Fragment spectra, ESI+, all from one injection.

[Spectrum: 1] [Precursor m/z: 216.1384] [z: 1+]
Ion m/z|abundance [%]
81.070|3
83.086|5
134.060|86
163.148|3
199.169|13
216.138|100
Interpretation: Likely formula C14H17NO ([M+H]+, ion C14H18NO+). It comes off at 8.7 min.
Possible structures for C14H17NO [M+H]+ (probability): 2-cyclohexyl-3H-isoindol-1-one, O=C1c2ccccc2CN1C1CCCCC1 0.49 | not listed 0.51
Fragment ions: 83.086 C6H11+ | 134.060 C8H8NO+ | 216.138 precursor

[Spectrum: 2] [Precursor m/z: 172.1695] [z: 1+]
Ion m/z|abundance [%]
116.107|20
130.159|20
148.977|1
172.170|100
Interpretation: Likely formula C10H21NO ([M+H]+, ion C10H22NO+). Likely class: Carboxylic acids and derivatives. It comes off at 8.4 min.
Possible structures for C10H21NO [M+H]+ (probability): N,N-Dibutylacetamide, CCCCN(CCCC)C(C)=O 0.17 | not listed 0.83
Fragment ions: 116.107 C6H14NO+ | 130.159 C8H20N+ | 172.170 precursor

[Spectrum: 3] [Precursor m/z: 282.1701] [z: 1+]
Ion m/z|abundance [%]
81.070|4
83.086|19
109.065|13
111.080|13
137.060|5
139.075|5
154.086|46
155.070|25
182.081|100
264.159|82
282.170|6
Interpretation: Likely formula C15H23NO4 ([M+H]+, ion C15H24NO4+). It comes off at 8.4 min.
Fragment ions: 81.070 C6H9+ | 83.086 C6H11+ | 109.065 C7H9O+ | 111.080 C7H11O+ | 137.060 C8H9O2+ | 139.075 C8H11O2+ | 154.086 C8H12NO2+ | 155.070 C8H11O3+ | 182.081 C9H12NO3+ | 264.159 C15H22NO3+ | 282.170 precursor

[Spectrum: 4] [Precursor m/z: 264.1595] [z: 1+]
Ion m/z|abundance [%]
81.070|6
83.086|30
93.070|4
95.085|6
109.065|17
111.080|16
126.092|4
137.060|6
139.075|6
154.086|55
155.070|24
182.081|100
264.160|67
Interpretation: The ion is C15H22NO3+. It comes off at 8.4 min.
Fragment ions: 81.070 C6H9+ | 83.086 C6H11+ | 95.085 C7H11+ | 109.065 C7H9O+ | 111.080 C7H11O+ | 126.092 C7H12NO+ | 137.060 C8H9O2+ | 139.075 C8H11O2+ | 154.086 C8H12NO2+ | 155.070 C8H11O3+ | 182.081 C9H12NO3+ | 264.160 precursor

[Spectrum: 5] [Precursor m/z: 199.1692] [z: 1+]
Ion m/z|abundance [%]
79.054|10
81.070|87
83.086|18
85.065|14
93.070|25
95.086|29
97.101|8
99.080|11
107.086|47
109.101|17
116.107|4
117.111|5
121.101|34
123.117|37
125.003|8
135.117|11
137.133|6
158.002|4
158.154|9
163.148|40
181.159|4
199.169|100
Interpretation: The ion is C12H23O2+. It comes off at 8.7 min.
Fragment ions: 79.054 C6H7+ | 81.070 C6H9+ | 83.086 C6H11+ | 85.065 C5H9O+ | 93.070 C7H9+ | 95.086 C7H11+ | 97.101 C7H13+ | 99.080 C6H11O+ | 107.086 C8H11+ | 109.101 C8H13+ | 121.101 C9H13+ | 123.117 C9H15+ | 135.117 C10H15+ | 137.133 C10H17+ | 163.148 C12H19+ | 181.159 C12H21O+ | 199.169 precursor

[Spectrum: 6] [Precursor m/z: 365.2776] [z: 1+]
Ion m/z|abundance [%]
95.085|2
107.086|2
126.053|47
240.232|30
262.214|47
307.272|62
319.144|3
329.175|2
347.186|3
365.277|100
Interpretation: Lauramidopropyl betaine, CCCCCCCCCCCC(=O)NCCC[N+](C)(C)CC(=O)[O-] or a close isomer (C19H38N2O3, [M+Na]+). It comes off at 8.7 min.
Possible structures for C19H38N2O3 [M+Na]+ (probability): Lauramidopropyl betaine, CCCCCCCCCCCC(=O)NCCC[N+](C)(C)CC(=O)[O-] 0.92 | not listed 0.08
Fragment ions: 126.053 C4H9NNaO2+ | 240.232 C15H30NO+ | 262.214 C15H29NNaO+ | 307.272 C17H36N2NaO+ | 365.277 precursor

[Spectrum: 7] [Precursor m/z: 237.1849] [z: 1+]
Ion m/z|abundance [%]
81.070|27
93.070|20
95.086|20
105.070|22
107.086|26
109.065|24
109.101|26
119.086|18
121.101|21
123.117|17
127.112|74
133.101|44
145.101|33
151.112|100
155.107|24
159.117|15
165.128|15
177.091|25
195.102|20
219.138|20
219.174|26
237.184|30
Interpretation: The ion is C15H25O2+. It comes off at 9.0 min.
Fragment ions: 81.070 C6H9+ | 93.070 C7H9+ | 95.086 C7H11+ | 105.070 C8H9+ | 107.086 C8H11+ | 109.065 C7H9O+ | 109.101 C8H13+ | 119.086 C9H11+ | 121.101 C9H13+ | 123.117 C9H15+ | 127.112 C8H15O+ | 133.101 C10H13+ | 151.112 C10H15O+ | 155.107 C9H15O2+ | 159.117 C12H15+ | 165.128 C11H17O+ | 219.174 C15H23O+ | 237.184 precursor

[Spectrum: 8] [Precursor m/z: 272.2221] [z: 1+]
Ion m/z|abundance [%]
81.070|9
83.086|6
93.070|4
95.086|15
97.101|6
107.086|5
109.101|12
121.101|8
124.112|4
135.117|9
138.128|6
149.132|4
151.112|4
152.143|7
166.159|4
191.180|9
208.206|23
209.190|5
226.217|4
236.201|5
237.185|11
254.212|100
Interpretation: Likely formula C15H29NO3 ([M+H]+, ion C15H30NO3+). It comes off at 8.9 min.
Possible structures for C15H29NO3 [M+H]+ (probability): 15-amino-15-oxopentadecanoic acid, NC(=O)CCCCCCCCCCCCCC(=O)O (in silico) 0.16 | not listed 0.84
Fragment ions: 81.070 C6H9+ | 83.086 C6H11+ | 93.070 C7H9+ | 95.086 C7H11+ | 97.101 C7H13+ | 107.086 C8H11+ | 109.101 C8H13+ | 121.101 C9H13+ | 135.117 C10H15+ | 138.128 C9H16N+ | 152.143 C10H18N+ | 166.159 C11H20N+ | 191.180 C14H23+ | 208.206 C14H26N+ | 209.190 C14H25O+ | 226.217 C14H28NO+ | 236.201 C15H26NO+ | 237.185 C15H25O2+ | 254.212 C15H28NO2+

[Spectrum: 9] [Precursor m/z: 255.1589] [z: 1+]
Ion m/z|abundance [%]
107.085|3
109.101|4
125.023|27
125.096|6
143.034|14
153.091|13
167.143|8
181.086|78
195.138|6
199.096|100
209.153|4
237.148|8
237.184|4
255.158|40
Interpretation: The ion is C14H23O4+. It comes off at 9.0 min.
Fragment ions: 125.023 C6H5O3+ | 125.096 C8H13O+ | 143.034 C6H7O4+ | 153.091 C9H13O2+ | 167.143 C11H19O+ | 181.086 C10H13O3+ | 195.138 C12H19O2+ | 199.096 C10H15O4+ | 209.153 C13H21O2+ | 237.148 C14H21O3+ | 255.158 precursor

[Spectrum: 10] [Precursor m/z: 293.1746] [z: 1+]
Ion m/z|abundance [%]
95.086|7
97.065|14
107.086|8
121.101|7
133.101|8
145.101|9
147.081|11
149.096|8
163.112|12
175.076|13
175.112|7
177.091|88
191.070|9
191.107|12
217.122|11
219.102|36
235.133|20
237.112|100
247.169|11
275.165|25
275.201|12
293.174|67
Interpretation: The ion is C17H25O4+. It comes off at 9.0 min.
Fragment ions: 95.086 C7H11+ | 97.065 C6H9O+ | 107.086 C8H11+ | 121.101 C9H13+ | 133.101 C10H13+ | 145.101 C11H13+ | 147.081 C10H11O+ | 149.096 C10H13O+ | 163.112 C11H15O+ | 175.076 C11H11O2+ | 175.112 C12H15O+ | 177.091 C11H13O2+ | 191.070 C11H11O3+ | 191.107 C12H15O2+ | 217.122 C14H17O2+ | 219.102 C13H15O3+ | 235.133 C14H19O3+ | 237.112 C13H17O4+ | 247.169 C16H23O2+ | 275.165 C17H23O3+ | 293.174 precursor

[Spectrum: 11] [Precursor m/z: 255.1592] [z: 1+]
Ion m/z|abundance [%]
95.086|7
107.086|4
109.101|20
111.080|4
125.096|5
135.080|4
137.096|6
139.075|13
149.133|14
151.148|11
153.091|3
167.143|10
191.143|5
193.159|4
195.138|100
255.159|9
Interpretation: The ion is C14H23O4+. It comes off at 8.4 min.
Fragment ions: 95.086 C7H11+ | 109.101 C8H13+ | 111.080 C7H11O+ | 125.096 C8H13O+ | 135.080 C9H11O+ | 137.096 C9H13O+ | 139.075 C8H11O2+ | 149.133 C11H17+ | 151.148 C11H19+ | 167.143 C11H19O+ | 191.143 C13H19O+ | 195.138 C12H19O2+ | 255.159 precursor

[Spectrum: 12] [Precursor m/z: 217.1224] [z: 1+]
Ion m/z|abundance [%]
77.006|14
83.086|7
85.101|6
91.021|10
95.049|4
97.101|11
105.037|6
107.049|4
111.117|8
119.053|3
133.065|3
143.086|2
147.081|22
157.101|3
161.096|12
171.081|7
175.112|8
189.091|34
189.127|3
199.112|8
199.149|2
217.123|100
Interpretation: The ion is C14H17O2+. It comes off at 8.8 min.
Fragment ions: 83.086 C6H11+ | 85.101 C6H13+ | 95.049 C6H7O+ | 97.101 C7H13+ | 107.049 C7H7O+ | 133.065 C9H9O+ | 143.086 C11H11+ | 147.081 C10H11O+ | 157.101 C12H13+ | 161.096 C11H13O+ | 171.081 C12H11O+ | 175.112 C12H15O+ | 189.091 C12H13O2+ | 189.127 C13H17O+ | 199.112 C14H15O+ | 217.123 precursor

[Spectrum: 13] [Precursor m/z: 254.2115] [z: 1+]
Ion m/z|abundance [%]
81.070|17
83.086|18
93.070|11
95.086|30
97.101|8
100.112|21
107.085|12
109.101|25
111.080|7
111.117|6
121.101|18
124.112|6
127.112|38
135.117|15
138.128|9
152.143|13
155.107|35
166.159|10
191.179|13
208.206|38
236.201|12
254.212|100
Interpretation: The ion is C15H28NO2+. It comes off at 8.8 min.
Fragment ions: 81.070 C6H9+ | 83.086 C6H11+ | 93.070 C7H9+ | 95.086 C7H11+ | 97.101 C7H13+ | 100.112 C6H14N+ | 107.085 C8H11+ | 109.101 C8H13+ | 111.080 C7H11O+ | 111.117 C8H15+ | 121.101 C9H13+ | 124.112 C8H14N+ | 127.112 C8H15O+ | 135.117 C10H15+ | 138.128 C9H16N+ | 152.143 C10H18N+ | 155.107 C9H15O2+ | 166.159 C11H20N+ | 191.179 C14H23+ | 208.206 C14H26N+ | 236.201 C15H26NO+ | 254.212 precursor

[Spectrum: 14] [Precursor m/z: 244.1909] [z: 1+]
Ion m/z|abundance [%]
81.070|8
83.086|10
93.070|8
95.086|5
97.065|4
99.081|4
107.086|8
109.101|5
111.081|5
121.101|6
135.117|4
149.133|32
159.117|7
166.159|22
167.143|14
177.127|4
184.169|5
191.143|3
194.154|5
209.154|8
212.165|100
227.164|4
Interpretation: The ion is C13H26NO3+. It comes off at 8.3 min.
Fragment ions: 81.070 C6H9+ | 83.086 C6H11+ | 93.070 C7H9+ | 95.086 C7H11+ | 97.065 C6H9O+ | 99.081 C6H11O+ | 107.086 C8H11+ | 109.101 C8H13+ | 111.081 C7H11O+ | 121.101 C9H13+ | 135.117 C10H15+ | 149.133 C11H17+ | 159.117 C12H15+ | 166.159 C11H20N+ | 167.143 C11H19O+ | 184.169 C11H22NO+ | 194.154 C12H20NO+ | 209.154 C13H21O2+ | 212.165 C12H22NO2+

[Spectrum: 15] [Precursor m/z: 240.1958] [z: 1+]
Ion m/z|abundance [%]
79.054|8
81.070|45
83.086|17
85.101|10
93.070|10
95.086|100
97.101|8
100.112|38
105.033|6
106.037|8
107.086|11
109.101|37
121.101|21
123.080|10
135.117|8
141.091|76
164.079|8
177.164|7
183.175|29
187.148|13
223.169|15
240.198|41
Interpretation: The ion is C14H26NO2+. It comes off at 8.5 min.
Fragment ions: 79.054 C6H7+ | 81.070 C6H9+ | 83.086 C6H11+ | 85.101 C6H13+ | 93.070 C7H9+ | 95.086 C7H11+ | 97.101 C7H13+ | 105.033 C7H5O+ | 107.086 C8H11+ | 109.101 C8H13+ | 121.101 C9H13+ | 123.080 C8H11O+ | 135.117 C10H15+ | 141.091 C8H13O2+ | 177.164 C13H21+ | 183.175 C12H23O+ | 187.148 C14H19+ | 223.169 C14H23O2+ | 240.198 precursor

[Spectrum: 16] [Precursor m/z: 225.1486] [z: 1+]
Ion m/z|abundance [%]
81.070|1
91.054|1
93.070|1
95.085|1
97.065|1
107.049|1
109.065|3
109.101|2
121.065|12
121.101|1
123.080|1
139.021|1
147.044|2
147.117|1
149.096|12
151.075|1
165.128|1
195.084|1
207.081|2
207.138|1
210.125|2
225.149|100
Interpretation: The ion is C13H21O3+. It comes off at 8.4 min.
Fragment ions: 81.070 C6H9+ | 91.054 C7H7+ | 93.070 C7H9+ | 95.085 C7H11+ | 97.065 C6H9O+ | 107.049 C7H7O+ | 109.065 C7H9O+ | 109.101 C8H13+ | 121.065 C8H9O+ | 121.101 C9H13+ | 123.080 C8H11O+ | 147.117 C11H15+ | 149.096 C10H13O+ | 151.075 C9H11O2+ | 165.128 C11H17O+ | 207.138 C13H19O2+ | 210.125 C12H18O3+• | 225.149 precursor

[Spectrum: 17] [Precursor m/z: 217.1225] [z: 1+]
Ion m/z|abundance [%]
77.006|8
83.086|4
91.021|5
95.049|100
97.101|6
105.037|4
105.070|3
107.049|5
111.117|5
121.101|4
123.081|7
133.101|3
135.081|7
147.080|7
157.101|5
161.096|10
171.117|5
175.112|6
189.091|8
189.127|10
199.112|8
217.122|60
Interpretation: The ion is C14H17O2+. It comes off at 8.5 min.
Fragment ions: 95.049 C6H7O+ | 97.101 C7H13+ | 107.049 C7H7O+ | 121.101 C9H13+ | 123.081 C8H11O+ | 135.081 C9H11O+ | 147.080 C10H11O+ | 157.101 C12H13+ | 161.096 C11H13O+ | 171.117 C13H15+ | 175.112 C12H15O+ | 189.091 C12H13O2+ | 189.127 C13H17O+ | 199.112 C14H15O+ | 217.122 precursor

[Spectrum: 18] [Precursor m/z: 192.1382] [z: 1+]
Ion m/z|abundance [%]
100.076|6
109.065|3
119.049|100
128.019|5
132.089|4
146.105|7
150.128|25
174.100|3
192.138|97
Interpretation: Likely formula C12H17NO ([M+H]+, ion C12H18NO+). It comes off at 8.5 min.
Possible structures for C12H17NO [M+H]+ (probability): DEET, CCN(CC)C(=O)c1cccc(C)c1 0.29 | N,N-diethyl-4-methylbenzamide, CCN(CC)C(=O)c1ccc(C)cc1 0.05 | 4-methyl-N-(2-methylpropyl)benzamide, Cc1ccc(C(=O)NCC(C)C)cc1 0.04 | not listed 0.62
Fragment ions: 100.076 C5H10NO+ | 119.049 C8H7O+ | 150.128 C10H16N+ | 192.138 precursor

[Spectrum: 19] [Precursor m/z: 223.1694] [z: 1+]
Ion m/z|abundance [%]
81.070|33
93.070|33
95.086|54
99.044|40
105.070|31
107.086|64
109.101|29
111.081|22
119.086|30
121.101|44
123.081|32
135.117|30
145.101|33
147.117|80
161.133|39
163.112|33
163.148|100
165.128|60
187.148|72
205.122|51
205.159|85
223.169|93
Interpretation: The ion is C14H23O2+. It comes off at 8.6 min.
Fragment ions: 81.070 C6H9+ | 93.070 C7H9+ | 95.086 C7H11+ | 99.044 C5H7O2+ | 105.070 C8H9+ | 107.086 C8H11+ | 109.101 C8H13+ | 111.081 C7H11O+ | 119.086 C9H11+ | 121.101 C9H13+ | 123.081 C8H11O+ | 135.117 C10H15+ | 145.101 C11H13+ | 147.117 C11H15+ | 161.133 C12H17+ | 163.112 C11H15O+ | 163.148 C12H19+ | 165.128 C11H17O+ | 187.148 C14H19+ | 205.159 C14H21O+ | 223.169 precursor

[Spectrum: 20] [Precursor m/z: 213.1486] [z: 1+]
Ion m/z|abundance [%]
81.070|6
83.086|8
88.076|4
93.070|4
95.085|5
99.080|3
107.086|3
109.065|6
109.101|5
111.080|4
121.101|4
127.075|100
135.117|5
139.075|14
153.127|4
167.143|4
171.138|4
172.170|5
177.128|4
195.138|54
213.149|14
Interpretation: The ion is C12H21O3+. It comes off at 8.8 min.
Fragment ions: 81.070 C6H9+ | 83.086 C6H11+ | 95.085 C7H11+ | 109.065 C7H9O+ | 109.101 C8H13+ | 111.080 C7H11O+ | 121.101 C9H13+ | 127.075 C7H11O2+ | 135.117 C10H15+ | 139.075 C8H11O2+ | 167.143 C11H19O+ | 195.138 C12H19O2+ | 213.149 precursor

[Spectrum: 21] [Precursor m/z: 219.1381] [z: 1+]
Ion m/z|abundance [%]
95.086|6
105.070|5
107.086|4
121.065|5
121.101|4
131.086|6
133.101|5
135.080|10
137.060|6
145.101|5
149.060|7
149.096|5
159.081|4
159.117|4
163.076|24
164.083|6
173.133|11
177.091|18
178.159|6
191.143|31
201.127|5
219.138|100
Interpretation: The ion is C14H19O2+. It comes off at 9.0 min.
Fragment ions: 95.086 C7H11+ | 105.070 C8H9+ | 107.086 C8H11+ | 121.065 C8H9O+ | 121.101 C9H13+ | 131.086 C10H11+ | 133.101 C10H13+ | 135.080 C9H11O+ | 137.060 C8H9O2+ | 145.101 C11H13+ | 149.060 C9H9O2+ | 149.096 C10H13O+ | 159.081 C11H11O+ | 159.117 C12H15+ | 163.076 C10H11O2+ | 164.083 C10H12O2+• | 173.133 C13H17+ | 177.091 C11H13O2+ | 191.143 C13H19O+ | 201.127 C14H17O+ | 219.138 precursor

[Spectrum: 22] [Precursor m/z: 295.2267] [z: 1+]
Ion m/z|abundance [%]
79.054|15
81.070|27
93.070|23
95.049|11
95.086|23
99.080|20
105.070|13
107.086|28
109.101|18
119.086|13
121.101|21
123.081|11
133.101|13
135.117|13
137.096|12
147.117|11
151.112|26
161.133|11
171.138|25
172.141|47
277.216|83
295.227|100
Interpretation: The ion is C18H31O3+. It comes off at 8.7 min.
Fragment ions: 79.054 C6H7+ | 81.070 C6H9+ | 93.070 C7H9+ | 95.049 C6H7O+ | 95.086 C7H11+ | 99.080 C6H11O+ | 105.070 C8H9+ | 107.086 C8H11+ | 109.101 C8H13+ | 119.086 C9H11+ | 121.101 C9H13+ | 123.081 C8H11O+ | 133.101 C10H13+ | 135.117 C10H15+ | 137.096 C9H13O+ | 147.117 C11H15+ | 151.112 C10H15O+ | 161.133 C12H17+ | 171.138 C10H19O2+ | 277.216 C18H29O2+ | 295.227 precursor

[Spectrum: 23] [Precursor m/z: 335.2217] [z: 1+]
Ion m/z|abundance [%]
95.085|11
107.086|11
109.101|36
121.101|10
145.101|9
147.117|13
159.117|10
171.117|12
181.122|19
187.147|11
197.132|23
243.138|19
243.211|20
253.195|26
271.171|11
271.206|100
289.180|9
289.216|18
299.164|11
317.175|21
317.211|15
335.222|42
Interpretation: Likely formula C20H30O4 ([M+H]+, ion C20H31O4+). It comes off at 8.5 min.
Possible structures for C20H30O4 [M+H]+ (probability): C=CC1(C)CC(O)C2(CCC3C(C)(C(=O)O)CCCC3(C)C2=O)C1 0.07 | CC(C)C1(O)C=C2C(=O)CC3C(C)(C(=O)O)CCCC3(C)C2CC1 0.03 | not listed 0.90
Fragment ions: 95.085 C7H11+ | 107.086 C8H11+ | 109.101 C8H13+ | 121.101 C9H13+ | 145.101 C11H13+ | 147.117 C11H15+ | 159.117 C12H15+ | 171.117 C13H15+ | 181.122 C11H17O2+ | 187.147 C14H19+ | 243.211 C18H27+ | 253.195 C19H25+ | 271.206 C19H27O+ | 289.180 C18H25O3+ | 289.216 C19H29O2+ | 317.211 C20H29O3+ | 335.222 precursor

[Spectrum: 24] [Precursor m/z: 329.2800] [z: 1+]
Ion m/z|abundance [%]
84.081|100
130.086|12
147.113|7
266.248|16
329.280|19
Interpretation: Neutral formula C18H36N2O3 ([M+H]+); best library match Lauroyl Lysine, SMILES CCCCCCCCCCCC(=O)NCCCCC(N)C(=O)O. Chain, branch and double-bond positions are not determined. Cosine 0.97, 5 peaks. It comes off at 8.5 min.
Fragment ions: 84.081 C5H10N+ | 130.086 C6H12NO2+ | 147.113 C6H15N2O2+ | 266.248 C17H32NO+ | 329.280 precursor

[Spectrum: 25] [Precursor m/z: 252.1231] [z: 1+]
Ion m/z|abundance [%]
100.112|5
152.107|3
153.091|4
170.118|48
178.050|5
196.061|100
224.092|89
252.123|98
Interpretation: The ion is C13H18NO4+. Likely class: Pyridines and derivatives. It comes off at 9.0 min.
Fragment ions: 100.112 C6H14N+ | 170.118 C9H16NO2+ | 178.050 C9H8NO3+ | 196.061 C9H10NO4+ | 224.092 C11H14NO4+ | 252.123 precursor

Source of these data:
Source given for the study: environmental samples
MS platform: Q Exactive
Extract: solid phase extraction (PPL), methanol
Method: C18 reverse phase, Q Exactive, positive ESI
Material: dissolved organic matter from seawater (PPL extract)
Title: Lab ETNP 2017 and 2018
Repository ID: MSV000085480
